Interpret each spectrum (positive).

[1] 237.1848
219.173 / 122 "C15H23O+ loss of H2O"; 201.161 / 138; 193.121 / 116 "C12H17O2+ loss of C3H8"; 179.107 / 101 "C11H15O2+ loss of C4H10"; 178.170 / 214; 177.164 / 999 "C13H21+ loss of C2H4O2"; 176.151 / 106; 175.148 / 205 "C13H19+ loss of C2H6O2"; 163.110 / 91; 159.079 / 140; 152.113 / 80; 145.101 / 230; 137.126 / 114; 135.118 / 281 "C10H15+"; 134.106 / 99; 133.072 / 87; 131.087 / 113; 129.070 / 119 "C10H9+"; 121.102 / 635 "C9H13+"; 121.071 / 84; 119.085 / 156 "C9H11+"; 109.102 / 249 "C8H13+"; 107.088 / 439; 105.069 / 215 "C8H9+"; 97.066 / 85; 96.096 / 89; 95.086 / 211 "C7H11+"; 95.051 / 80
C15H25O2+; most likely C15H24O2 as [M+H]+. No structure assigned. Retention time: 3.3 min.

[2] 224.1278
224.128 / 999 "C12H18NO3+ precursor"; 209.107 / 6; 197.094 / 6; 196.094 / 27; 195.089 / 230 "C10H13NO3+•"; 194.081 / 120 "C10H12NO3+ loss of C2H6"; 182.118 / 14; 180.063 / 6; 178.121 / 7; 165.093 / 14; 164.107 / 14 "C10H14NO+ loss of C2H4O2"; 154.064 / 11 "C11H8N+ loss of CH10O3"; 153.078 / 8; 152.106 / 91 "C9H14NO+ loss of C3H4O2"; 151.098 / 19; 150.091 / 193 "C9H12NO+ loss of C3H6O2"; 149.084 / 6; 137.096 / 14 "C9H13O+ loss of C3H5NO2"; 136.113 / 23 "C9H14N+ loss of C3H4O3"; 123.082 / 10; 122.100 / 11; 121.085 / 8; 119.089 / 6; 110.097 / 29 "C7H12N+"; 110.058 / 9; 109.101 / 30 "C8H13+"; 109.063 / 14; 108.082 / 7
Tentative composition C12H18NO3+. Retention time: 3.6 min.

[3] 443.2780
425.268 / 160 "C27H37O4+ loss of H2O"; 381.274 / 144; 290.219 / 232; 289.215 / 979 "C19H29O2+"; 271.205 / 264 "C19H27O+"; 269.153 / 183 "C18H21O2+"; 243.210 / 339 "C18H27+"; 233.152 / 179 "C15H21O2+"; 205.121 / 192; 201.125 / 142; 199.112 / 148 "C14H15O+"; 191.105 / 215; 187.145 / 277; 187.111 / 206 "C13H15O+"; 178.094 / 221; 177.090 / 999 "C11H13O2+"; 173.095 / 215 "C12H13O+"; 171.116 / 157 "C13H15+"; 163.076 / 293 "C10H11O2+"; 159.116 / 231 "C12H15+"; 159.082 / 292; 145.100 / 162 "C11H13+"; 137.059 / 240 "C8H9O2+"; 133.098 / 220; 131.085 / 310 "C10H11+"; 121.101 / 150 "C9H13+"; 109.101 / 206 "C8H13+"; 107.086 / 146 "C8H11+"
Ion formula C27H39O5+; adduct and structure open. Retention time: 3.8 min.

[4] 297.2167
279.204 / 37; 196.152 / 130; 195.148 / 999 "C11H19N2O+"; 179.125 / 28; 178.122 / 245 "C11H16NO+"; 161.096 / 24
C16H29N2O3+; most likely C16H28N2O3 as [M+H]+. No structure assigned. Retention time: 4.4 min.

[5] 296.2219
294.207 / 36; 285.028 / 26; 283.034 / 50; 281.054 / 35; 275.135 / 25; 266.996 / 42; 265.020 / 45; 263.130 / 27; 257.250 / 27; 225.069 / 27; 225.040 / 37; 219.174 / 78 "C15H23O+ loss of C2H7NO2"; 205.111 / 29; 171.121 / 46; 171.081 / 43; 167.072 / 54; 163.119 / 24; 149.058 / 126; 136.112 / 29; 136.082 / 37; 135.117 / 33; 122.070 / 50; 113.092 / 24; 112.042 / 28; 109.056 / 28; 108.082 / 28; 108.052 / 40; 107.050 / 999 "C7H7O+"
Ion formula C17H30NO3+; adduct and structure open. Retention time: 5.7 min.

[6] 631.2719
631.271 / 999 "C31H44NaO12+ precursor"; 572.250 / 257; 571.252 / 979 "C29H40NaO10+ loss of C2H4O2"; 512.233 / 114; 511.228 / 525 "C27H36NaO8+"; 452.210 / 101; 451.206 / 232; 391.187 / 87 "C23H28NaO4+"; 309.183 / 103 "C19H26NaO2+"; 267.176 / 96; 250.168 / 192; 249.164 / 937 "C19H21+"; 207.119 / 104; 195.115 / 53; 193.103 / 57; 183.118 / 76; 179.083 / 56; 169.101 / 123 "C13H13+"; 167.082 / 70; 161.094 / 54 "C9H14NaO+"; 158.110 / 71; 145.101 / 340 "C11H13+"; 143.086 / 145 "C11H11+"; 141.070 / 51 "C11H9+"; 131.087 / 89; 119.085 / 107 "C9H11+"; 117.070 / 211 "C9H9+"; 107.087 / 55
C31H44NaO12+; most likely C31H44O12 as [M+Na]+. No structure assigned. Retention time: 6.0 min.

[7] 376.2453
376.244 / 999 "C20H35NNaO4+ precursor"; 358.318 / 30; 353.183 / 42; 328.229 / 29; 316.012 / 32; 295.202 / 29; 291.113 / 35; 265.118 / 34; 264.121 / 352 "C12H19NNaO4+"; 250.121 / 50; 240.092 / 40; 238.037 / 27; 236.140 / 29; 231.114 / 28; 217.208 / 32; 204.071 / 29; 183.124 / 33; 180.105 / 28; 172.118 / 28; 172.090 / 34; 149.130 / 49; 137.064 / 46; 136.089 / 35 "C9H12O+•"; 133.099 / 34; 123.115 / 31
Ion formula C20H35NNaO4+; adduct and structure open. This ion alone may not settle the call. Retention time: 6.1 min.

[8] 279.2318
224.127 / 305; 223.168 / 90 "C14H23O2+ loss of C4H8"; 219.118 / 67; 209.157 / 67; 195.137 / 78 "C12H19O2+ loss of C6H12"; 187.151 / 217; 175.150 / 88; 163.145 / 76; 161.133 / 184 "C12H17+"; 151.149 / 136; 150.097 / 100; 149.130 / 271; 149.025 / 91; 147.119 / 210; 145.101 / 190 "C11H13+"; 137.131 / 112; 135.117 / 177 "C10H15+"; 133.102 / 142 "C10H13+"; 131.088 / 153; 123.118 / 302 "C9H15+"; 123.080 / 98 "C8H11O+"; 121.102 / 133; 119.088 / 181; 109.102 / 933 "C8H13+"; 109.073 / 67; 107.083 / 240; 97.104 / 65; 95.086 / 999 "C7H11+"
Ion formula C18H31O2+; adduct and structure open. Retention time: 7.0 min.

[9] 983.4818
983.478 / 999 "C47H76NaO20+ precursor"; 981.644 / 35; 981.493 / 62; 981.440 / 44; 980.507 / 59; 979.494 / 168; 925.473 / 41 "C45H74NaO18+ loss of C2H2O2"; 924.481 / 129; 923.459 / 290 "C45H72NaO18+ loss of C2H4O2"; 863.442 / 131; 803.427 / 47; 607.252 / 35; 489.245 / 39 "C25H38NaO8+"; 482.337 / 38; 481.320 / 50; 422.314 / 35 "C27H43NaO2+•"; 419.298 / 37 "C22H43O7+"; 369.203 / 80 "C21H30NaO4+"; 361.292 / 44; 310.193 / 38 "C21H26O2+•"; 263.177 / 34; 229.140 / 37 "C10H22NaO4+"; 185.133 / 59 "C14H17+"; 147.080 / 48 "C10H11O+"; 138.061 / 34; 123.118 / 36 "C9H15+"; 117.070 / 47 "C9H9+"; 97.107 / 40
Ion formula C47H76NaO20+; adduct and structure open. Retention time: 7.1 min.

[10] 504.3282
504.329 / 999 "C27H47NNaO6+ precursor"; 448.264 / 24; 446.314 / 21; 445.309 / 109; 444.307 / 457 "C25H43NNaO4+ loss of C2H4O2"; 393.209 / 44; 392.205 / 142 "C19H31NNaO6+"; 388.244 / 62 "C21H35NNaO4+"; 333.183 / 26; 332.184 / 193 "C17H27NNaO4+"; 305.170 / 63; 303.154 / 23; 276.125 / 27; 255.141 / 52; 254.139 / 378 "C13H20NO4+"; 249.110 / 25 "C12H18NaO4+"; 237.132 / 57; 236.128 / 338 "C13H18NO3+"; 218.116 / 66 "C13H16NO2+"; 216.101 / 59 "C13H14NO2+"; 209.118 / 24 "C12H17O3+"; 208.132 / 131 "C10H19NNaO2+"; 191.122 / 37; 190.123 / 183 "C12H16NO+"; 181.122 / 47 "C11H17O2+"; 180.140 / 29; 163.110 / 77; 162.127 / 74 "C11H16N+"
C27H47NNaO6+; most likely C27H47NO6 as [M+Na]+. No structure assigned. Retention time: 7.6 min.

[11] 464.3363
464.338 / 166 "C27H46NO5+ precursor"; 353.218 / 39; 352.214 / 111; 307.208 / 47; 306.206 / 174 "C18H28NO3+"; 296.150 / 92 "C15H22NO5+"; 278.141 / 113; 265.190 / 40; 251.148 / 95; 250.144 / 999 "C14H20NO3+"; 247.172 / 36; 237.109 / 43; 232.134 / 223 "C14H18NO2+"; 219.099 / 78; 209.117 / 97 "C12H17O3+"; 208.130 / 75; 192.111 / 42; 191.107 / 460 "C12H15O2+"; 190.122 / 293 "C12H16NO+"; 188.105 / 44; 181.129 / 43; 173.096 / 107 "C12H13O+"; 163.112 / 155 "C11H15O+"; 149.096 / 286 "C10H13O+"; 139.072 / 34; 133.101 / 45 "C10H13+"; 125.061 / 38; 121.100 / 44 "C9H13+"
Ion formula C27H46NO5+; adduct and structure open. Retention time: 7.9 min.

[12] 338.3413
338.340 / 999 "C22H44NO+ precursor"; 321.315 / 586 "C22H41O+ loss of NH3"; 303.304 / 529 "C22H39+ loss of H2O + NH3"; 296.331 / 375 "C20H42N+ loss of C2H2O"; 205.194 / 197; 198.185 / 206 "C12H24NO+"; 184.170 / 225 "C11H22NO+"; 181.159 / 181 "C12H21O+"; 177.166 / 249; 163.149 / 306 "C12H19+"; 156.137 / 180; 153.127 / 253 "C10H17O+"; 149.132 / 499 "C11H17+"; 142.123 / 236 "C8H16NO+"; 139.112 / 333 "C9H15O+"; 135.117 / 985 "C10H15+"; 128.107 / 326 "C7H14NO+"; 125.096 / 350 "C8H13O+"; 121.101 / 607 "C9H13+"; 114.092 / 565 "C6H12NO+"; 111.118 / 298; 111.081 / 415 "C7H11O+"; 109.102 / 438; 107.086 / 603 "C8H11+"; 100.077 / 459; 97.102 / 435 "C7H13+"; 97.065 / 260 "C6H9O+"; 95.086 / 344 "C7H11+"
Ion formula C22H44NO+; adduct and structure open. Retention time: 8.4 min.

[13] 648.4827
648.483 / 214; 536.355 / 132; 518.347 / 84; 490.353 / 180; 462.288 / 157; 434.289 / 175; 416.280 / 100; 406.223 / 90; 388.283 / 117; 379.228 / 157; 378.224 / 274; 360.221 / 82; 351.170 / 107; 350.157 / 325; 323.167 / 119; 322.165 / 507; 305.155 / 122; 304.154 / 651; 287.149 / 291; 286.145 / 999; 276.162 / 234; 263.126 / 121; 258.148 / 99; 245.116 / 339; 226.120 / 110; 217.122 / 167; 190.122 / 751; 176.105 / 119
Unassigned. Retention time: 9.2 min.

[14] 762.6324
762.632 / 65 "C43H89NO7P+ precursor"; 759.535 / 76; 587.546 / 77; 577.519 / 73; 549.480 / 101; 395.251 / 71; 377.240 / 62; 363.189 / 278; 346.191 / 270; 345.181 / 999 "C17H30O5P+"; 325.186 / 68; 324.138 / 73; 318.190 / 65; 317.182 / 158; 306.134 / 210; 300.056 / 67; 291.174 / 61; 289.195 / 127 "C22H25+"; 288.123 / 77; 274.198 / 103; 273.195 / 184; 271.182 / 85; 205.156 / 76; 201.165 / 68 "C15H21+"; 184.073 / 543 "C5H15NO4P+"; 182.110 / 60; 176.148 / 62; 175.132 / 60
[M+H]+ of PC O-35:0, C43H88NO7P (rule-based lipid annotation). Retention time: 9.5 min.

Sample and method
Source: Atta texana
Instrument: maXis
Extract: dichloromethane-methanol (2:1)
Method: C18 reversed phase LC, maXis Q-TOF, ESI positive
Material: fungus garden
Setting: fungus garden layer B
Title: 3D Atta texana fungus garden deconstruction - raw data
